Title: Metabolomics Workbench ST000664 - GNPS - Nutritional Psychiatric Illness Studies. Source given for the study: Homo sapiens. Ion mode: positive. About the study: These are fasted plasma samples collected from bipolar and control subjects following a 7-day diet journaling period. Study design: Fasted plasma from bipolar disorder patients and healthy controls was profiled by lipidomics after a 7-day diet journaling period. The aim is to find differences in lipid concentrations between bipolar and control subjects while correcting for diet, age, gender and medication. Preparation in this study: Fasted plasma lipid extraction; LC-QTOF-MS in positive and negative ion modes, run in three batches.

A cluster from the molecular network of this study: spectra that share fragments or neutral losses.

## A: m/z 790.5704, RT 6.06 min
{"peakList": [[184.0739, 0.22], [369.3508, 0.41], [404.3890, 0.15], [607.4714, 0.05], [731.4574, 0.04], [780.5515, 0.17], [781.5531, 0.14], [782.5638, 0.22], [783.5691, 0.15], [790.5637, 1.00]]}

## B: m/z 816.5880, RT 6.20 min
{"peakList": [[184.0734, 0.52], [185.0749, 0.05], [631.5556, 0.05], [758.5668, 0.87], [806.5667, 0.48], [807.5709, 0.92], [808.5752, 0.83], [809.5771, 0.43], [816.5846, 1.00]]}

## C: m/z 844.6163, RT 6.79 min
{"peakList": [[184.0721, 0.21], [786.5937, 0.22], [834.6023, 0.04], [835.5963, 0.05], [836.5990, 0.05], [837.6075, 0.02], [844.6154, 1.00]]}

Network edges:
C - B: 28.0283 (+C2H4)
B - A: 26.0175 (+C2H2)

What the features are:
C: ether phosphatidylcholine; PC O-42:8; C50H86NO7P; [M+H]+.
B: Level 3: PC O-40:8 | C48H82NO7P | [M+H]+.
A: Lipid: PC O-38:7 (C46H80NO7P, [M+H]+).
